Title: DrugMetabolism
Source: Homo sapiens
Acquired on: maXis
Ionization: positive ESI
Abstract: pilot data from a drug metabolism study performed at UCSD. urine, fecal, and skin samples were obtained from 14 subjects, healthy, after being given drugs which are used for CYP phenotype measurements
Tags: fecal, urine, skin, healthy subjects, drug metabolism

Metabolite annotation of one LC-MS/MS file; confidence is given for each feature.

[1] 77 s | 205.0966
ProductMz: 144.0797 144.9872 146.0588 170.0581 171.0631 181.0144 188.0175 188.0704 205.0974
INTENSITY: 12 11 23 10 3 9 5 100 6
ion: [C10H10N+ (CH3NO2 lost)] - [C9H8NO+ (C2H5NO lost)] [C11H8NO+ (H2O + NH3 lost)] - - - [C11H10NO2+ (NH3 lost)] [C11H13N2O2+ (precursor)]
Composition C11H13N2O2+; not identified further. Likely class: Indoles and derivatives. Confidence 1.00.

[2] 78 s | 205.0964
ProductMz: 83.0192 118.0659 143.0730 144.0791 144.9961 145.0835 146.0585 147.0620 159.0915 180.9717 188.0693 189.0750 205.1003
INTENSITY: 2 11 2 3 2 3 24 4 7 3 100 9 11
ion: - [C8H8N+ (C3H5NO2 lost)] - [C10H10N+ (CH3NO2 lost)] - - [C9H8NO+ (C2H5NO lost)] - [C10H11N2+ (CH2O2 lost)] - [C11H10NO2+ (NH3 lost)] - -
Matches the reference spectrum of Tryptophan. Formula C11H12N2O2, ion [M+H]+, structure NC(Cc1c[nH]c2ccccc12)C(=O)O. Ambiguous: O=C(O)CNCc1c[nH]c2ccccc12 fits too. Compound class: Organoheterocyclic compounds / Indoles and derivatives.

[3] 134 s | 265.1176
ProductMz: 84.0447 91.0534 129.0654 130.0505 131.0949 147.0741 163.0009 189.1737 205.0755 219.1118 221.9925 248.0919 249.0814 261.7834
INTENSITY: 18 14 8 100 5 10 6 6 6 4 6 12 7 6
ion: [C4H6NO+ (C9H11NO3 lost)] [C7H7+ (C6H10N2O4 lost)] [C5H9N2O2+ (C8H8O2 lost)] [C5H8NO3+ (C8H9NO lost)] - [C5H11N2O3+ (C8H6O lost)] - - - [C12H15N2O2+ (CH2O2 lost)] - [C13H14NO4+ (NH3 lost)] - -
C13H16N2O4, [M+H]+: Phenylacetylglutamine or an isomer (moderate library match). C(CC(N)=O)C(NC(=O)Cc1ccccc1)C(=O)O. Compound class: Carboxylic acids and derivatives.

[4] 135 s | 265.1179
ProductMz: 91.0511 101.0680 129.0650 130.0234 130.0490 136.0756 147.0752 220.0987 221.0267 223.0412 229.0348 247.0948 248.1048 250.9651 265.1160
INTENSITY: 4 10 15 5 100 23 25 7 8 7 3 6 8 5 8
ion: [C2H7N2O2+ (C11H10O2 lost)] - [C5H9N2O2+ (C8H8O2 lost)] - [C5H8NO3+ (piece *C(CCC(N)=O)C(=O)O)] [C8H10NO+ (piece *NC(=O)Cc1ccccc1)] [C5H11N2O3+ (piece *NC(CCC(N)=O)C(=O)O)] - - - - - - - [C13H17N2O4+ (precursor)]
Phenylacetylglutamine, NC(=O)CCC(NC(=O)Cc1ccccc1)C(=O)O; C13H16N2O4, [M+H]+. No standard was run. Likely class: Carboxylic acids and derivatives. Confidence 0.91.
Structure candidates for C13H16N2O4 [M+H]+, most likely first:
  Phenylacetylglutamine, NC(=O)CCC(NC(=O)Cc1ccccc1)C(=O)O, p=0.91
  something else, p=0.09

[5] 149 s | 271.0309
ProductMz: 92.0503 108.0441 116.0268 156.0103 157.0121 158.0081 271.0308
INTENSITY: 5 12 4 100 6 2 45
ion: [C6H6N+ (piece *c1ccc(N)cc1)] [C6H6NO+ (C3H5N3OS2 lost)] [C3H6N3S+ (C6H5NO2S lost)] [C6H6NO2S+ (piece *S(=O)(=O)c1ccc(N)cc1)] - [C6H8NS2+ (C3H3N3O2 lost)] [C9H11N4O2S2+ (precursor)]
[M+H]+ of sulfamethizole (C9H10N4O2S2); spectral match. Cc1nnc(NS(=O)(=O)c2ccc(N)cc2)s1. Class: Benzene and substituted derivatives.

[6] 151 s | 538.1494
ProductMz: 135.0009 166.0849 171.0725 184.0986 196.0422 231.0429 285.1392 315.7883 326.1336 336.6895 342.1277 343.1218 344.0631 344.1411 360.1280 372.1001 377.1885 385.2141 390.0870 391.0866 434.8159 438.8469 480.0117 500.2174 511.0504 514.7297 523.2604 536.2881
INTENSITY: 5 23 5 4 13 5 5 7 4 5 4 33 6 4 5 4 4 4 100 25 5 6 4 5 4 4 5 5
ion: - [C9H12NO2+] - - - - - - - - - - - - - - - - - - - - - - - - - -
C23H27N3O10S, [M+H]+: COc1ccc2[nH]c(S(=O)Cc3ncc(COC4OC(C(=O)O)C(O)C(O)C4O)c(OC)c3C)nc2c1 or an isomer (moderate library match).

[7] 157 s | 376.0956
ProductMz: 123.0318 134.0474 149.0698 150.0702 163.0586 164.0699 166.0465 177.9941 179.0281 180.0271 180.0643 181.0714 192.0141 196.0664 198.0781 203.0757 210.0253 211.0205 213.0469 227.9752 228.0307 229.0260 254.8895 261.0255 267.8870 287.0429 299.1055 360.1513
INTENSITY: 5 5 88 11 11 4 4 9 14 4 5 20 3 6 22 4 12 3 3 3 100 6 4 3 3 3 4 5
ion: - - [C8H9N2O+ (piece *c1nc2cc(OC)ccc2[nH]1)] - - - [C3H8N3O5+] - [C8H7N2OS+ (C9H11NO4 lost)] [C8H6NO4+ (C9H12N2OS lost)] [C9H10NO3+ (piece *Cc1ncc(C(=O)O)c(OC)c1C)] - - - - - - - - - [C9H10NO4S+ (piece *S(=O)Cc1ncc(C(=O)O)c(OC)c1C)] - - - - - - -
Level 2: C17H17N3O5S | [M+H]+ | COc1ccc2[nH]c(S(=O)Cc3ncc(C(=O)O)c(OC)c3C)nc2c1

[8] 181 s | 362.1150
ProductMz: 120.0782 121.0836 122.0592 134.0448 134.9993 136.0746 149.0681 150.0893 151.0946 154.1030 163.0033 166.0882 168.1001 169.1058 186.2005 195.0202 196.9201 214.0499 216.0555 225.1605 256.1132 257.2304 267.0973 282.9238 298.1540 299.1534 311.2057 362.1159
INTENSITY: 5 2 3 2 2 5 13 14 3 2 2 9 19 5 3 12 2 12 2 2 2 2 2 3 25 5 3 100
ion: - - [C7H8NO+] [C4H8NO4+] - [C8H10NO+ (piece *c1ncc(C)c(OC)c1C)] - [C9H12NO+ (piece *Cc1ncc(C)c(OC)c1C)] - - - - [C9H14NO2+ (C8H6N2O2S lost)] - - - - [C12H8NO3+ (C5H12N2OS lost)] - - [C16H18NS+ (CH2N2O4 lost)] - - - [C17H20N3O2+ (O2S lost)] - - [C17H20N3O4S+ (precursor)]
Omeprazole sulfone, COc1ccc2nc(S(=O)(=O)Cc3ncc(C)c(OC)c3C)[nH]c2c1; C17H19N3O4S, [M+H]+. No standard was run. Likely class: Benzimidazoles. Confidence 0.91.
Structure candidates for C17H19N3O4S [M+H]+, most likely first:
  Omeprazole sulfone, COc1ccc2nc(S(=O)(=O)Cc3ncc(C)c(OC)c3C)[nH]c2c1, p=0.91
  something else, p=0.09

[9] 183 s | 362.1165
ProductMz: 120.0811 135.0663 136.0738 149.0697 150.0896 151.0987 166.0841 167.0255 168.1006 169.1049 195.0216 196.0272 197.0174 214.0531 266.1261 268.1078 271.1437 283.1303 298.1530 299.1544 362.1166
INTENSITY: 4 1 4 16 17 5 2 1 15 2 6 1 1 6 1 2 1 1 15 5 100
ion: [C8H10N+] - [C8H10NO+] [C8H9N2O+] [C9H12NO+] - [C9H12NO2+ (C8H8N2O2S lost)] - [C9H14NO2+ (C8H6N2O2S lost)] - - - - [C9H12NO3S+ (C8H8N2O lost)] - - - - [C17H20N3O2+ (O2S lost)] - [C17H20N3O4S+ (precursor)]
Tentative: Omeprazole sulfone (C17H19N3O4S, [M+H]+), COc1ccc2[nH]c(S(=O)(=O)Cc3ncc(C)c(OC)c3C)nc2c1, or a close isomer. Belongs to Benzimidazoles.

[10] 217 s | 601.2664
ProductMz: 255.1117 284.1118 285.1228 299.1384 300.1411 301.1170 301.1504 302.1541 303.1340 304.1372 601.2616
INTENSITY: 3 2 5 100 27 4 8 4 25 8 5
ion: - - [C16H17N2O3+] [C17H19N2O3+] - [C16H17N2O4+] - [C21H20NO+] - - [C33H37N4O7+ (precursor)]
Composition C33H37N4O7+; not identified further. Likely class: Tetrapyrroles and derivatives. Confidence 0.95.

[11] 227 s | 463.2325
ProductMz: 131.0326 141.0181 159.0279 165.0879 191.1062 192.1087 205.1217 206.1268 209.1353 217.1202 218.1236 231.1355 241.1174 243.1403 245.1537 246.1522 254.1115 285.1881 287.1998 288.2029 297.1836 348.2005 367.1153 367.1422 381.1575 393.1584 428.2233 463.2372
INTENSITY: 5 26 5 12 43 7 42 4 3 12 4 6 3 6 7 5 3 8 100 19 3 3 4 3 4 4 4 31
ion: [C5H7O4+] [C6H5O4+] [C6H7O5+] - [C12H15O2+] - [C13H17O2+] - - [C14H17O2+] - [C15H19O2+] - - [C16H21O2+] - - - [C19H27O2+ (C6H8O6 lost)] - - - - - - - - -
Composition C25H35O8+; not identified further. Confidence 0.97.

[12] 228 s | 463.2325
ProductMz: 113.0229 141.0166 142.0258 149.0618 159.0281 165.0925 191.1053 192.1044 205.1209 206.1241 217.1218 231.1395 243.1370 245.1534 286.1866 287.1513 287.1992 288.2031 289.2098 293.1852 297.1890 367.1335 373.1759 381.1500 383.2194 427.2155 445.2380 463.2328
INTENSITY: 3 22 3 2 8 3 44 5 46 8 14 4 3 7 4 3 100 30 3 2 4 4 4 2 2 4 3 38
ion: - [C6H5O4+] - - [C6H7O5+] - [C12H15O2+] - [C13H17O2+] - [C14H17O2+] - - [C16H21O2+] - - [C19H27O2+ (C6H8O6 lost)] - - - [C13H29O7+ (C12H6O lost)] [C18H23O8+ (C7H12 lost)] - - - - - [C25H35O8+ (precursor)]
Composition C25H35O8+; not identified further. Confidence 0.97.

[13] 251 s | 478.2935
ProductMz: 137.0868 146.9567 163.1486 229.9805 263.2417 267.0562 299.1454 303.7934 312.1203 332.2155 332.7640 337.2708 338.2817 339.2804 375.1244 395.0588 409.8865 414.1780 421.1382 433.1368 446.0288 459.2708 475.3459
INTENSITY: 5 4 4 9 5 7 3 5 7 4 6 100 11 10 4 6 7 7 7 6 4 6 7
ion: - - [C12H19+] - - - - - [C11H23NO7P+ (C12H22 lost)] - - [C21H37O3+ (C2H8NO4P lost)] [C17H41NO3P+ (C6H4O4 lost)] - - - - - - - - - -
lysophosphatidylethanolamine; LPE 18:2; C23H44NO7P; [M+H]+. The chain is known only by its carbons and double bonds.

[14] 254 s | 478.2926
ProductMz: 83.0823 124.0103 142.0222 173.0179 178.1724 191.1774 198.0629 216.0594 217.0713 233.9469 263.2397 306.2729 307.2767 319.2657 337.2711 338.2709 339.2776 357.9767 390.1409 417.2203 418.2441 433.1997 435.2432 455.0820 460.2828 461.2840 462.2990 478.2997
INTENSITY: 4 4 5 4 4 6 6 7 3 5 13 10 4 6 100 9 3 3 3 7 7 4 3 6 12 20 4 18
ion: - - - - - [C14H23+] - - - - - - - - [C21H37O3+ (C2H8NO4P lost)] - - - - - - - - - [C23H43NO6P+ (H2O lost)] - - -
Level 3: LPE 18:2 | C23H44NO7P | [M+H]+.

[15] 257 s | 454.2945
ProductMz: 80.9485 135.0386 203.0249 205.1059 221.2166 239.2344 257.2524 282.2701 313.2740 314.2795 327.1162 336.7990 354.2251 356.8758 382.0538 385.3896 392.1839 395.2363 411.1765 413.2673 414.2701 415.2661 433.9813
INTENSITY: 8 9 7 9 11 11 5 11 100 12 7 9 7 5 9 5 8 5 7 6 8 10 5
ion: - - - - - [C16H31O+] - - [C19H37O3+ (C2H8NO4P lost)] - - - - - - - - - - [C19H42O7P+ (C2H3N lost)] - - -
Lipid: LPE 16:0 (C21H44NO7P, [M+H]+). Branching and the place of the chain on the backbone are not determined.

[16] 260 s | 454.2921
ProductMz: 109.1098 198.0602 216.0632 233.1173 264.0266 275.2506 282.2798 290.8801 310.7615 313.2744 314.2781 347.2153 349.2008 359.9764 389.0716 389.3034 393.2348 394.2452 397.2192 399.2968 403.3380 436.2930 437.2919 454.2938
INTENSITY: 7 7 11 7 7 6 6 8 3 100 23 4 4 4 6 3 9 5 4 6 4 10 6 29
ion: - - - [C14H17O3+] - - [C18H36NO+ (C3H9O6P lost)] - - [C19H37O3+ (C2H8NO4P lost)] - - - - - - [C19H38O6P+ (C2H7NO lost)] - - - - - - [C21H45NO7P+ (precursor)]
Fragments are those of a lysophosphatidylethanolamine. Mass fits LPE 16:0, C21H44NO7P, as [M+H]+.

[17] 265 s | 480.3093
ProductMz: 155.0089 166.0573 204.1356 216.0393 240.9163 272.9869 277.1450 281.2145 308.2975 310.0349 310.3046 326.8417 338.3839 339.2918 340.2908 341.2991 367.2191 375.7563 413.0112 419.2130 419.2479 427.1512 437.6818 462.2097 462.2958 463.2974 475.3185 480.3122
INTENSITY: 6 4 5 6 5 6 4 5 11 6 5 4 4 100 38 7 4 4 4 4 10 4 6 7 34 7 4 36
ion: [C3H8O5P+] - [C13H18NO+] [C8H11NO4P+] - - - - - - - - - - - - [C17H36O6P+ (C6H11NO lost)] - - - - - - - [C23H45NO6P+ (H2O lost)] - - -
LPE 18:1, C23H46NO7P, [M+H]+; lysophosphatidylethanolamine by its class-specific fragments. Double-bond position and branching are not determined.

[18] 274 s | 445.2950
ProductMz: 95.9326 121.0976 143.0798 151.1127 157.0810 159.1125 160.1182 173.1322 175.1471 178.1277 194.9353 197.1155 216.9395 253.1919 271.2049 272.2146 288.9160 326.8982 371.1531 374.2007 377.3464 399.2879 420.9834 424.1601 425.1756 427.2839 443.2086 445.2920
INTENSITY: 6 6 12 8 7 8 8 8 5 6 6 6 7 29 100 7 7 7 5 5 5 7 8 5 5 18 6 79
ion: - - - [C10H15O+] - - - [C13H17+] [C13H19+] - - [C11H17O3+] - [C19H25+ (C8H16O5 lost)] [C19H27O+ (C8H14O4 lost)] - - - - - - [C26H39O3+ (CH2O2 lost)] - - - [C27H39O4+ (H2O lost)] - [C27H41O5+ (precursor)]
Composition C27H41O5+; not identified further. Confidence 0.91.

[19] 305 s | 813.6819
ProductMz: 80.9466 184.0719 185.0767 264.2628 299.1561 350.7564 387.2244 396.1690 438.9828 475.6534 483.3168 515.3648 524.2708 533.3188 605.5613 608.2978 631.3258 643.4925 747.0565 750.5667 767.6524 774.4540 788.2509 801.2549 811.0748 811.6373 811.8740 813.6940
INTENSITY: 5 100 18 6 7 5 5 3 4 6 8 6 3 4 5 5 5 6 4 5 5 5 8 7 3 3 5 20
ion: - [C5H15NO4P+] - - - - - - - - - - - - - - - - - - - - - - - - - -
[M+H]+ of SM 42:2;O2, C47H93N2O6P (rule-based lipid annotation).

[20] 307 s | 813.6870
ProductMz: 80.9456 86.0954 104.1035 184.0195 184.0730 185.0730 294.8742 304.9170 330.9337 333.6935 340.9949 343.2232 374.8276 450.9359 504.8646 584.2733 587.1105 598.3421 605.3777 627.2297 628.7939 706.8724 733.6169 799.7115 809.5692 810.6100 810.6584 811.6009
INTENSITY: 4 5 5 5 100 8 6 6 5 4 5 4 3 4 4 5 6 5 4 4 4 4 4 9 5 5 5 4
ion: - [C5H12N+] - - - - - - - - - - - - - - - - - - - - - - - - - -
SM 42:2;O2, C47H93N2O6P, [M+H]+; sphingomyelin by its class-specific fragments.

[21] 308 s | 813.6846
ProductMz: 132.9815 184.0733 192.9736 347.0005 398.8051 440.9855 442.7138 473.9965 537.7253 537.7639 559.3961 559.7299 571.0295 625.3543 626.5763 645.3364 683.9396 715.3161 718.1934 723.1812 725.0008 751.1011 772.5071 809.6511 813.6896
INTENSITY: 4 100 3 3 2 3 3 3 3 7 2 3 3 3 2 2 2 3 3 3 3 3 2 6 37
Fragments are those of a sphingomyelin. Mass fits SM 42:2;O2, C47H93N2O6P, as [M+H]+.

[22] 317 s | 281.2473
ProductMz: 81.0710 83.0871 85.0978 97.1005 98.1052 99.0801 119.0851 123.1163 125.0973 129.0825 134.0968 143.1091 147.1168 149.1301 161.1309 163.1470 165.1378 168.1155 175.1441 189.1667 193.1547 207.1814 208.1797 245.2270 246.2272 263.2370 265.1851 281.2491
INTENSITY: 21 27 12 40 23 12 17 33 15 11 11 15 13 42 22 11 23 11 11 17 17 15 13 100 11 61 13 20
ion: [C6H9+] - - [C7H13+ (C11H20O2 lost)] - [C6H11O+ (C12H22O lost)] [C9H11+ (C9H22O2 lost)] [C9H15+ (C9H18O2 lost)] - - - - [C11H15+ (C7H18O2 lost)] [C11H17+ (C7H16O2 lost)] - [C12H19+ (C6H14O2 lost)] - - - - - - - [C18H29+ (2 H2O lost)] - [C18H31O+ (H2O lost)] - [C18H33O2+ (precursor)]
Composition C18H33O2+; not identified further. Confidence 1.00.
